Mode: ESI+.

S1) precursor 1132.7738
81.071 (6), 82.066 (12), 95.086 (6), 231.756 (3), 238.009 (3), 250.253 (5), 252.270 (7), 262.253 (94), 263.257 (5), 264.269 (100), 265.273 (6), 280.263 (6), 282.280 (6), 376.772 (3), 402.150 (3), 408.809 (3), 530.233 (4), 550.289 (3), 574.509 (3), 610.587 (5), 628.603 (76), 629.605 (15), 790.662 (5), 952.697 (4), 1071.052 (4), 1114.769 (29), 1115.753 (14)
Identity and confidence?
C60H110NO18+; most likely C60H109NO18 as [M+H]+. No structure assigned. Likely class: Sphingolipids. Confidence 0.98. Retention time: 13.3 min.
Candidates for C60H109NO18 [M+H]+, with the chance of each: CCCCCCCCC=CCCCCCCCCCCCCCC(=O)NC(COC1OC(CO)C(OC2OC(CO)C(OC3OC(CO)C(O)C(O)C3O)C(O)C2O)C(O)C1O)C(O)C=CCCC=CCCCCCCCCC (in silico) 13% | something else 87%
Fragment ions: m/z 81.071 C6H9+ | m/z 82.066 C5H8N+ | m/z 95.086 C7H11+ | m/z 250.253 C17H32N+ | m/z 252.270 C17H34N+ | m/z 262.253 C18H32N+ | m/z 264.269 C18H34N+ | m/z 280.263 C18H34NO+ | m/z 282.280 C18H36NO+ | m/z 628.603 C42H78NO2+ | m/z 790.662 C48H88NO7+ | m/z 1114.769 C60H108NO17+ loss of H2O | m/z 1115.753 C60H107O18+ loss of NH3

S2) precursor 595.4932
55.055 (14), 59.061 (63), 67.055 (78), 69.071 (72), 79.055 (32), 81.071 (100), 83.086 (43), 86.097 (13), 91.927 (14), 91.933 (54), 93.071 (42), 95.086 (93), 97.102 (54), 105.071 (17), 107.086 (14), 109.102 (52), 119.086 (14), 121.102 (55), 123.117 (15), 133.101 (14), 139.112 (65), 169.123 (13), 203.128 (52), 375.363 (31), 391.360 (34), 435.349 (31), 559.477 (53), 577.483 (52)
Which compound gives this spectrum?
The ion is best explained as C36H67O6+. Retention time: 6.7 min.
Fragment ions: m/z 55.055 C4H7+ | m/z 67.055 C5H7+ | m/z 69.071 C5H9+ | m/z 79.055 C6H7+ | m/z 81.071 C6H9+ | m/z 83.086 C6H11+ | m/z 93.071 C7H9+ | m/z 95.086 C7H11+ | m/z 97.102 C7H13+ | m/z 105.071 C8H9+ | m/z 107.086 C8H11+ | m/z 109.102 C8H13+ | m/z 119.086 C9H11+ | m/z 121.102 C9H13+ | m/z 123.117 C9H15+ | m/z 133.101 C10H13+ | m/z 139.112 C9H15O+ | m/z 169.123 C10H17O2+ | m/z 203.128 C10H19O4+ | m/z 375.363 C26H47O+ | m/z 391.360 C26H47O2+ | m/z 435.349 C27H47O4+ loss of C9H20O2 | m/z 559.477 C36H63O4+ loss of 2 H2O | m/z 577.483 C36H65O5+ loss of H2O

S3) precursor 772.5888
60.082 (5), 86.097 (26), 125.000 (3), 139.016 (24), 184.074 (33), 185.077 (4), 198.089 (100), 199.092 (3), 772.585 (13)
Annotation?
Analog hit: PC 34:2 | [M+H]+ | delta +14.0157 | +CH2. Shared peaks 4, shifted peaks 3. So [M+H]+ of C43H82NO8P. Likely change: one more CH2 (methylated form or homolog). The scaffold is a hypothesis. Retention time: 12.6 min.
Fragment ions: m/z 86.097 C5H12N+ | m/z 125.000 C2H6O4P+ | m/z 139.016 C3H8O4P+ | m/z 184.074 C5H15NO4P+ | m/z 198.089 C6H17NO4P+ | m/z 772.585 precursor

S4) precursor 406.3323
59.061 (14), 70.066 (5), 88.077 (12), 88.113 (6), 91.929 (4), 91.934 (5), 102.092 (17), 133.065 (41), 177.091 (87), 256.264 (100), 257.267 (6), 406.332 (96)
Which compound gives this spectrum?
The ion is C25H44NO3+. Another ion of the same compound would help confirm this. Confidence 0.97. Retention time: 3.8 min.
Fragment ions: m/z 70.066 C4H8N+ | m/z 88.077 C4H10NO+ | m/z 88.113 C5H14N+ | m/z 102.092 C5H12NO+ | m/z 133.065 C9H9O+ | m/z 177.091 C11H13O2+ | m/z 256.264 C16H34NO+ loss of C9H10O2 | m/z 406.332 precursor

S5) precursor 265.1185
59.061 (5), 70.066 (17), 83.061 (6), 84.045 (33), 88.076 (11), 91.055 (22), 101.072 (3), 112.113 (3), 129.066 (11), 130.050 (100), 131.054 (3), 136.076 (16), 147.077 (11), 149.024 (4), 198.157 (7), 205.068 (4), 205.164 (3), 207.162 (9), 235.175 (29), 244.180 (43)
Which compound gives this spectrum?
The ion is C13H17N2O4+. Likely class: Carboxylic acids and derivatives. May be an in-source fragment. Confidence 1.00. Retention time: 1.6 min.
Fragment ions: m/z 59.061 C2H7N2+ | m/z 70.066 C4H8N+ loss of C9H9NO4 | m/z 83.061 C4H7N2+ loss of C9H10O4 | m/z 84.045 C4H6NO+ loss of C9H11NO3 | m/z 88.076 C4H10NO+ loss of C9H7NO3 | m/z 91.055 C7H7+ loss of C6H10N2O4 | m/z 129.066 C5H9N2O2+ loss of C8H8O2 | m/z 130.050 C5H8NO3+ loss of C8H9NO | m/z 136.076 C8H10NO+ loss of C5H7NO3 | m/z 147.077 C5H11N2O3+ loss of C8H6O

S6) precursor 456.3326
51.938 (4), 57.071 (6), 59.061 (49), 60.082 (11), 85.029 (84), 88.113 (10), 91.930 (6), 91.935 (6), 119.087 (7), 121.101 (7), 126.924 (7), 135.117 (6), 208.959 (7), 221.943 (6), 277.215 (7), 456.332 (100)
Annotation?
Fragments are those of a acylcarnitine. Mass fits CAR 18:2;O2, C25H45NO6, as [M+H]+. The places of the oxygens and of any double bond are not determined. Retention time: 2.1 min.
Fragment ions: m/z 57.071 C4H9+ | m/z 60.082 C3H10N+ | m/z 85.029 C4H5O2+ | m/z 88.113 C5H14N+ | m/z 119.087 C9H11+ | m/z 121.101 C9H13+ | m/z 135.117 C10H15+ | m/z 456.332 precursor

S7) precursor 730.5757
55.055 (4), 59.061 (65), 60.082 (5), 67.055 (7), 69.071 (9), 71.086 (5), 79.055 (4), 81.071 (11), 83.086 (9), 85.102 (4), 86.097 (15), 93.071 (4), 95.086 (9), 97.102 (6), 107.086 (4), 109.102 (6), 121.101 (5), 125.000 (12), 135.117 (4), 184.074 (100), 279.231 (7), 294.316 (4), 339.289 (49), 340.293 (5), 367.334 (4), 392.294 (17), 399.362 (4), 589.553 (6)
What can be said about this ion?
The ion is C41H81NO7P+. Likely class: Glycerophospholipids. Confidence 0.95. Retention time: 14.0 min.
Fragment ions: m/z 60.082 C3H10N+ | m/z 67.055 C5H7+ | m/z 69.071 C5H9+ | m/z 71.086 C5H11+ | m/z 79.055 C6H7+ | m/z 81.071 C6H9+ | m/z 83.086 C6H11+ | m/z 86.097 C5H12N+ | m/z 95.086 C7H11+ | m/z 97.102 C7H13+ | m/z 107.086 C8H11+ | m/z 109.102 C8H13+ | m/z 121.101 C9H13+ | m/z 125.000 C2H6O4P+ | m/z 184.074 C5H15NO4P+ | m/z 279.231 C18H31O2+ | m/z 339.289 C21H39O3+

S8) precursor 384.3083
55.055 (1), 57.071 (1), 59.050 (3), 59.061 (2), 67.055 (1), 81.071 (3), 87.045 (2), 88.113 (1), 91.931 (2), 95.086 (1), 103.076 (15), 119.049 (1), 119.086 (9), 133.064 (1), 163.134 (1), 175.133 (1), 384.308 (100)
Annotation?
The ion is C20H43NNaO4+. Another ion of the same compound would help confirm this. Confidence 0.90. Retention time: 2.2 min.
Fragment ions: m/z 57.071 C4H9+ | m/z 59.050 C3H7O+ | m/z 81.071 C6H9+ | m/z 87.045 C4H7O2+ | m/z 95.086 C7H11+ | m/z 103.076 C5H11O2+ | m/z 119.086 C9H11+ | m/z 163.134 C8H19O3+ | m/z 175.133 C9H19O3+ | m/z 384.308 precursor

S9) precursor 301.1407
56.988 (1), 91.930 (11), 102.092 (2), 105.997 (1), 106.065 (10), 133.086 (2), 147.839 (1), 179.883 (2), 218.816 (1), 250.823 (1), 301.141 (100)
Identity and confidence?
Unknown. Retention time: 10.2 min.

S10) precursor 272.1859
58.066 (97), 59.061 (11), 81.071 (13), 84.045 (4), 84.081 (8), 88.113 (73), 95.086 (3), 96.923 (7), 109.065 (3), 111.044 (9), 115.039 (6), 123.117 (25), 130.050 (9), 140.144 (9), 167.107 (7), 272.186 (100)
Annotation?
C14H26NO4+; most likely C14H25NO4 as [M+H]+. No structure assigned. Confidence 0.84. Retention time: 1.7 min.
Candidates for C14H25NO4 [M+H]+, with the chance of each: CC1(C)CC(OC(=O)CCCC(=O)O)CC(C)(C)N1 28% | COC(=O)CCC(=O)OC1CC(C)(C)NC(C)(C)C1 20% | something else 52%
Fragment ions: m/z 58.066 C3H8N+ | m/z 81.071 C6H9+ loss of C8H17NO4 | m/z 84.045 C4H6NO+ loss of C10H20O3 | m/z 84.081 C5H10N+ loss of C9H16O4 | m/z 88.113 C5H14N+ loss of C9H12O4 | m/z 111.044 C6H7O2+ loss of C8H19NO2 | m/z 115.039 C5H7O3+ loss of C9H19NO | m/z 123.117 C9H15+ loss of C5H11NO4 | m/z 130.050 C5H8NO3+ loss of C9H18O | m/z 140.144 C9H18N+ loss of C5H8O4 | m/z 167.107 C10H15O2+ loss of C4H11NO2 | m/z 272.186 precursor

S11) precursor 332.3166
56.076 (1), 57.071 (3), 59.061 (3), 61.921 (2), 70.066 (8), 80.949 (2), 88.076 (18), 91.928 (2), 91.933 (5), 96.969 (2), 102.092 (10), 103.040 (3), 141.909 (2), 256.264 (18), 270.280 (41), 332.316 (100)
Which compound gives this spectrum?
The ion is C19H42NO3+. Confidence 0.91. Retention time: 2.6 min.
Fragment ions: m/z 57.071 C4H9+ | m/z 103.040 C4H7O3+ | m/z 256.264 C16H34NO+ loss of C3H8O2 | m/z 270.280 C17H36NO+ loss of C2H6O2 | m/z 332.316 precursor

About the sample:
Organism or sample type: Homo sapiens
Acquired on: Q-Exactive
Preparation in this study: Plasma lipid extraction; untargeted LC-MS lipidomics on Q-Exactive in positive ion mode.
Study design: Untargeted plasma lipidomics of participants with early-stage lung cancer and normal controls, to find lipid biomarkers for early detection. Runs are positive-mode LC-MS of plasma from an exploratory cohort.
Material: plasma
Clinical group: early-stage lung cancer
Method: positive mode LC-MS, Q-Exactive
Project: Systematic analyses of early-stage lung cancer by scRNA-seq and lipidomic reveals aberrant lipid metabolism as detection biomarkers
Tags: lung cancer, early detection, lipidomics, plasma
